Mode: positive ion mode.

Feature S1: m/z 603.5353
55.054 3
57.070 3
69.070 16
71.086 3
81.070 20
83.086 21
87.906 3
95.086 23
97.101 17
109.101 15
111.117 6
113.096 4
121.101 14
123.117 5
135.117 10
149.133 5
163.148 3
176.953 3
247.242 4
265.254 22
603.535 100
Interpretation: Ion formula C39H71O4+; adduct and structure open. Likely class: Glycerolipids.
Fragment ions: 55.054 C4H7+; 57.070 C4H9+; 69.070 C5H9+; 71.086 C5H11+; 81.070 C6H9+; 83.086 C6H11+; 95.086 C7H11+; 97.101 C7H13+; 109.101 C8H13+; 111.117 C8H15+; 113.096 C7H13O+; 121.101 C9H13+; 123.117 C9H15+; 135.117 C10H15+; 149.133 C11H17+; 163.148 C12H19+; 247.242 C18H31+; 265.254 C18H33O+; 603.535 C39H71O4+ (precursor)

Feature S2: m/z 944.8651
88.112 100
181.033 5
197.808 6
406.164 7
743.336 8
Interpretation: Ion formula C60H114NO6+; adduct and structure open. Likely class: Glycerolipids.

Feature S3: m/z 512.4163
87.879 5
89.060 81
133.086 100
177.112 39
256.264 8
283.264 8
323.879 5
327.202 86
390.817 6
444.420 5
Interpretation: Ion C26H58NO8+, likely [M+NH4]+ of C26H54O8; structure open. Likely class: Organooxygen compounds.
Structure candidates for C26H54O8 [M+NH4]+, most likely first: 0.30 Dodecylheptaglycol, CCCCCCCCCCCCOCCOCCOCCOCCOCCOCCOCCO; 0.05 CCCCCCCCCCC(C)OCCOCCOCCOCCOCCOCCOCCO (in silico); 0.65 other
Fragment ions: 89.060 C4H9O2+; 133.086 C6H13O3+; 177.112 C8H17O4+; 256.264 C16H34NO+; 327.202 C14H31O8+ (C12H27N lost)

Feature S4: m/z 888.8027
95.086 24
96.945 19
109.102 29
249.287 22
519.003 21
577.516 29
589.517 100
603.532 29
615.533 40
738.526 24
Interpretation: Lipid: TG 53:3 (C56H102O6, [M+NH4]+).
Fragment ions: 95.086 C7H11+; 109.102 C8H13+; 615.533 C40H71O4+

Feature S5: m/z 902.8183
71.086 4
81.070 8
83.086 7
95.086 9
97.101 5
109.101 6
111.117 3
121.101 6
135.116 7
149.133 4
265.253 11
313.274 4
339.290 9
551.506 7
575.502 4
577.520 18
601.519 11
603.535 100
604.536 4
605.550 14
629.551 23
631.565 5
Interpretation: triacylglycerol; TG 54:3; C57H104O6; [M+NH4]+. Only the total of carbons and double bonds is known.
Fragment ions: 71.086 C5H11+; 81.070 C6H9+; 83.086 C6H11+; 95.086 C7H11+; 97.101 C7H13+; 109.101 C8H13+; 121.101 C9H13+; 135.116 C10H15+; 149.133 C11H17+; 265.253 C18H33O+; 313.274 C19H37O3+; 339.290 C21H39O3+; 551.506 C35H67O4+; 577.520 C37H69O4+; 601.519 C39H69O4+; 603.535 C39H71O4+; 605.550 C39H73O4+; 629.551 C41H73O4+; 631.565 C41H75O4+

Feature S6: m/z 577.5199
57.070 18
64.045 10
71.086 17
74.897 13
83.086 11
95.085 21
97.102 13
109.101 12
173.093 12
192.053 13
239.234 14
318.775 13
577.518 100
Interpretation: Ion formula C37H69O4+; adduct and structure open.
Fragment ions: 57.070 C4H9+; 71.086 C5H11+; 83.086 C6H11+; 95.085 C7H11+; 97.102 C7H13+; 109.101 C8H13+; 577.518 C37H69O4+ (precursor)

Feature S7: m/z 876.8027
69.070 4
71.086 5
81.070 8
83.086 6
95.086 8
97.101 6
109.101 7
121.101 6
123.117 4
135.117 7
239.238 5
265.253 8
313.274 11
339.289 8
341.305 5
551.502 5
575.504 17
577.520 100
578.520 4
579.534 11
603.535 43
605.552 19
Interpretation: triacylglycerol; TG 52:2; C55H102O6; [M+NH4]+. Sum composition; the individual chains are not resolved.
Fragment ions: 71.086 C5H11+; 81.070 C6H9+; 83.086 C6H11+; 95.086 C7H11+; 97.101 C7H13+; 109.101 C8H13+; 121.101 C9H13+; 135.117 C10H15+; 239.238 C16H31O+; 265.253 C18H33O+; 313.274 C19H37O3+; 339.289 C21H39O3+; 341.305 C21H41O3+; 551.502 C35H67O4+; 575.504 C37H67O4+; 577.520 C37H69O4+; 579.534 C37H71O4+; 603.535 C39H71O4+; 605.552 C39H73O4+

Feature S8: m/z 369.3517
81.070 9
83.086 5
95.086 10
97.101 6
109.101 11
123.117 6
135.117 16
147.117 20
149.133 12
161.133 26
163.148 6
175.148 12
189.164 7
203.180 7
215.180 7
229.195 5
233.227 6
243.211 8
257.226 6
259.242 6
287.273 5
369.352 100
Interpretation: Ion formula C27H45+; adduct and structure open. Likely class: Steroids and steroid derivatives.
Fragment ions: 81.070 C6H9+; 83.086 C6H11+; 95.086 C7H11+; 97.101 C7H13+; 109.101 C8H13+; 123.117 C9H15+; 135.117 C10H15+; 147.117 C11H15+; 149.133 C11H17+; 161.133 C12H17+; 163.148 C12H19+; 175.148 C13H19+ (C14H26 lost); 189.164 C14H21+ (C13H24 lost); 203.180 C15H23+ (C12H22 lost); 215.180 C16H23+ (C11H22 lost); 229.195 C17H25+ (C10H20 lost); 233.227 C17H29+ (C10H16 lost); 243.211 C18H27+ (C9H18 lost); 257.226 C19H29+ (C8H16 lost); 259.242 C19H31+ (C8H14 lost); 287.273 C21H35+ (C6H10 lost); 369.352 C27H45+ (precursor)

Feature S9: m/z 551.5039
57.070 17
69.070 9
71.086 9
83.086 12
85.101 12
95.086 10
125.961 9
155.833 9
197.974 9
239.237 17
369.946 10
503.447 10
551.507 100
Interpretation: Ion formula C35H67O4+; adduct and structure open. Likely class: Glycerolipids.
Fragment ions: 57.070 C4H9+; 69.070 C5H9+; 71.086 C5H11+; 83.086 C6H11+; 85.101 C6H13+; 95.086 C7H11+; 239.237 C16H31O+; 503.447 C33H59O3+ (C2H8O lost); 551.507 C35H67O4+ (precursor)

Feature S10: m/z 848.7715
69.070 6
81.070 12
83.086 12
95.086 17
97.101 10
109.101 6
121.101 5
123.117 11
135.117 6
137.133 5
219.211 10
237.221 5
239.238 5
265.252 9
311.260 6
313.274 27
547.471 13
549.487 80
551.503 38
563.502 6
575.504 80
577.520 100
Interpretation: [M+NH4]+ of TG 50:2, C53H98O6 (rule-based lipid annotation).
Fragment ions: 69.070 C5H9+; 81.070 C6H9+; 83.086 C6H11+; 95.086 C7H11+; 97.101 C7H13+; 109.101 C8H13+; 121.101 C9H13+; 123.117 C9H15+; 135.117 C10H15+; 137.133 C10H17+; 219.211 C16H27+; 237.221 C16H29O+; 239.238 C16H31O+; 265.252 C18H33O+; 313.274 C19H37O3+; 547.471 C35H63O4+; 549.487 C35H65O4+; 551.503 C35H67O4+; 563.502 C36H67O4+; 575.504 C37H67O4+; 577.520 C37H69O4+

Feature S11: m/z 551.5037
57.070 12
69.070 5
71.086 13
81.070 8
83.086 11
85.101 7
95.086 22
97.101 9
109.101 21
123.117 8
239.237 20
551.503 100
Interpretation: Ion formula C35H67O4+; adduct and structure open. Likely class: Glycerolipids.
Fragment ions: 57.070 C4H9+; 69.070 C5H9+; 71.086 C5H11+; 81.070 C6H9+; 83.086 C6H11+; 85.101 C6H13+; 95.086 C7H11+; 97.101 C7H13+; 109.101 C8H13+; 123.117 C9H15+; 239.237 C16H31O+; 551.503 C35H67O4+ (precursor)

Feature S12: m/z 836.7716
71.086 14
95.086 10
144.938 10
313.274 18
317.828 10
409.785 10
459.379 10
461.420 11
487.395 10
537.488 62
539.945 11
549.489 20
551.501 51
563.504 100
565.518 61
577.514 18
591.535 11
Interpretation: triacylglycerol; TG 49:1; C52H98O6; [M+NH4]+.
Fragment ions: 71.086 C5H11+; 95.086 C7H11+; 313.274 C19H37O3+; 461.420 C27H57O5+; 537.488 C34H65O4+; 549.489 C35H65O4+; 563.504 C36H67O4+; 565.518 C36H69O4+; 591.535 C38H71O4+

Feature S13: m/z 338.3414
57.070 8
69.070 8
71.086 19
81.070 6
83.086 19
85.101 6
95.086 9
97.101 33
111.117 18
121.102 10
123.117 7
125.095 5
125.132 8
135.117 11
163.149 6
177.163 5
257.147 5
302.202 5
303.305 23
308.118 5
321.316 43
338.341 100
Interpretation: Ion formula C22H44NO+; adduct and structure open. Likely class: Fatty Acyls.
Fragment ions: 57.070 C4H9+; 69.070 C5H9+; 71.086 C5H11+; 81.070 C6H9+; 83.086 C6H11+; 85.101 C6H13+; 95.086 C7H11+; 97.101 C7H13+; 111.117 C8H15+; 121.102 C9H13+; 123.117 C9H15+; 125.095 C8H13O+; 125.132 C9H17+; 135.117 C10H15+; 163.149 C12H19+ (C10H25NO lost); 303.305 C22H39+ (H2O + NH3 lost); 321.316 C22H41O+ (NH3 lost); 338.341 C22H44NO+ (precursor)

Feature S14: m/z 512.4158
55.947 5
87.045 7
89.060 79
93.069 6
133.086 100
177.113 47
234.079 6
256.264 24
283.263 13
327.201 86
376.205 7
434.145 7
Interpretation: Ion formula C26H58NO8+; adduct and structure open. Likely class: Organooxygen compounds.
Fragment ions: 87.045 C4H7O2+; 89.060 C4H9O2+; 93.069 C7H9+; 133.086 C6H13O3+; 177.113 C8H17O4+; 256.264 C16H34NO+; 327.201 C14H31O8+ (C12H27N lost)

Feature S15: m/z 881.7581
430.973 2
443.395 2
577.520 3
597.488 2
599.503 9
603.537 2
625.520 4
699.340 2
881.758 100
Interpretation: Ion C55H102NaO6+, likely [M+Na]+ of C55H102O6; structure open. Likely class: Glycerolipids.
Fragment ions: 577.520 C37H69O4+; 597.488 C37H66NaO4+; 603.537 C39H71O4+; 881.758 C55H102NaO6+ (precursor)

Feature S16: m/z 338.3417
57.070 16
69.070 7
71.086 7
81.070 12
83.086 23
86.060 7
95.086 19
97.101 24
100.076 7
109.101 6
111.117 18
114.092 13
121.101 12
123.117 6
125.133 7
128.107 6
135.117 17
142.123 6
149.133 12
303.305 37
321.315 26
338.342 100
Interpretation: Ion C22H44NO+, likely [M+H]+ of C22H43NO; structure open. Likely class: Fatty Acyls.
Fragment ions: 57.070 C4H9+; 69.070 C5H9+; 71.086 C5H11+; 81.070 C6H9+; 83.086 C6H11+; 86.060 C4H8NO+; 95.086 C7H11+; 97.101 C7H13+; 100.076 C5H10NO+; 109.101 C8H13+; 111.117 C8H15+; 114.092 C6H12NO+; 121.101 C9H13+; 123.117 C9H15+; 125.133 C9H17+; 128.107 C7H14NO+; 135.117 C10H15+; 142.123 C8H16NO+ (C14H28 lost); 149.133 C11H17+ (C11H27NO lost); 303.305 C22H39+ (H2O + NH3 lost); 321.315 C22H41O+ (NH3 lost); 338.342 C22H44NO+ (precursor)

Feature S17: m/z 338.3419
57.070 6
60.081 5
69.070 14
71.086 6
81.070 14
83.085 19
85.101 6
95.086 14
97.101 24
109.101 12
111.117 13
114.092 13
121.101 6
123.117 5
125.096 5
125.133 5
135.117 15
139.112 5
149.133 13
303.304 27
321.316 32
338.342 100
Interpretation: [M+H]+ of FA 22:1 amide, C22H43NO; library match, given at the level the spectrum supports. (fatty acid amide).
Fragment ions: 57.070 C4H9+; 69.070 C5H9+; 71.086 C5H11+; 81.070 C6H9+; 83.085 C6H11+; 85.101 C6H13+; 95.086 C7H11+; 97.101 C7H13+; 109.101 C8H13+; 111.117 C8H15+; 114.092 C6H12NO+; 121.101 C9H13+; 123.117 C9H15+; 125.096 C8H13O+; 125.133 C9H17+; 135.117 C10H15+; 139.112 C9H15O+ (C13H29N lost); 149.133 C11H17+ (C11H27NO lost); 303.304 C22H39+ (H2O + NH3 lost); 321.316 C22H41O+ (NH3 lost); 338.342 C22H44NO+ (precursor)

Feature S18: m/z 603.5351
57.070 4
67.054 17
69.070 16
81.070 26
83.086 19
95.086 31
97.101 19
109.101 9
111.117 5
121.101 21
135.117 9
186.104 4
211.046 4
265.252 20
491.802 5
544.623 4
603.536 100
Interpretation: Ion formula C39H71O4+; adduct and structure open. Likely class: Glycerolipids.
Fragment ions: 57.070 C4H9+; 67.054 C5H7+; 69.070 C5H9+; 81.070 C6H9+; 83.086 C6H11+; 95.086 C7H11+; 97.101 C7H13+; 109.101 C8H13+; 111.117 C8H15+; 121.101 C9H13+; 135.117 C10H15+; 186.104 C13H14O+•; 265.252 C18H33O+; 603.536 C39H71O4+ (precursor)

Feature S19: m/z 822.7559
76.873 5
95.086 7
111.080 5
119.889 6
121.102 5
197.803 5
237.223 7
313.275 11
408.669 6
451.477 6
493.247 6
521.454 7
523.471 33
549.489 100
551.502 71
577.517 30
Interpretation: [M+NH4]+ of TG 48:1, C51H96O6 (rule-based lipid annotation). Sum composition; the individual chains are not resolved.
Fragment ions: 95.086 C7H11+; 111.080 C7H11O+; 121.102 C9H13+; 313.275 C19H37O3+; 523.471 C33H63O4+; 549.489 C35H65O4+; 551.502 C35H67O4+; 577.517 C37H69O4+

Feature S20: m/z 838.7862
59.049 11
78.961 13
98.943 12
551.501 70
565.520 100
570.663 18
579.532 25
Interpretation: [M+NH4]+ of TG 49:0, C52H100O6 (rule-based lipid annotation). Only the total of carbons and double bonds is known.
Fragment ions: 59.049 C3H7O+; 565.520 C36H69O4+

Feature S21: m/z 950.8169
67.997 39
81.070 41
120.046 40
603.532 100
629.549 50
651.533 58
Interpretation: triacylglycerol; TG 58:7; C61H104O6; [M+NH4]+.
Fragment ions: 81.070 C6H9+; 629.549 C41H73O4+; 651.533 C43H71O4+

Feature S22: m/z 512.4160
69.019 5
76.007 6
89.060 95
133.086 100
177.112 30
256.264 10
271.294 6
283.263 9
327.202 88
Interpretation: Ion C26H58NO8+, likely [M+NH4]+ of C26H54O8; structure open. Likely class: Organooxygen compounds.
Structure candidates for C26H54O8 [M+NH4]+, most likely first: 0.30 Dodecylheptaglycol, CCCCCCCCCCCCOCCOCCOCCOCCOCCOCCOCCO; 0.05 CCCCCCCCCCC(C)OCCOCCOCCOCCOCCOCCOCCO (in silico); 0.65 other
Fragment ions: 89.060 C4H9O2+; 133.086 C6H13O3+; 177.112 C8H17O4+; 256.264 C16H34NO+; 327.202 C14H31O8+ (C12H27N lost)

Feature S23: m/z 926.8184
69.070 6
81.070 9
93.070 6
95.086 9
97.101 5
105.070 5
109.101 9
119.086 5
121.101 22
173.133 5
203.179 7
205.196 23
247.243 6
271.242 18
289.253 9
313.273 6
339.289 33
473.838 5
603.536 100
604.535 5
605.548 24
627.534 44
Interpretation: [M+NH4]+ of TG 56:5, C59H104O6 (rule-based lipid annotation).
Fragment ions: 69.070 C5H9+; 81.070 C6H9+; 93.070 C7H9+; 95.086 C7H11+; 97.101 C7H13+; 105.070 C8H9+; 109.101 C8H13+; 119.086 C9H11+; 121.101 C9H13+; 173.133 C13H17+; 203.179 C15H23+; 205.196 C15H25+; 247.243 C18H31+; 271.242 C20H31+; 289.253 C20H33O+; 313.273 C19H37O3+; 339.289 C21H39O3+; 603.536 C39H71O4+; 627.534 C41H71O4+

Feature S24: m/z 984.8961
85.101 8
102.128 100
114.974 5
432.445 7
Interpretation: Ion formula C63H118NO6+; adduct and structure open.
Fragment ions: 85.101 C6H13+

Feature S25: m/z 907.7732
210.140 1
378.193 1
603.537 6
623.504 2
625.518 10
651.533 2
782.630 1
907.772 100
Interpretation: Tentative composition C57H104NaO6+.
Fragment ions: 210.140 C16H18+•; 603.537 C39H71O4+; 623.504 C39H68NaO4+; 651.533 C41H72NaO4+; 907.772 C57H104NaO6+ (precursor)

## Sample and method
Species: Homo sapiens
Acquired on: Thermo Q Exactive Orbitrap
Sample metadata: method: positive polarity, reversed-phase C18; strain: LNCaP AI; material: LNCaP AI cells; extract: butanol-methanol (1:1); chromatography: Reversed phase; Acquity CSH C18 (100 x 2.1mm, 1.7um)
Data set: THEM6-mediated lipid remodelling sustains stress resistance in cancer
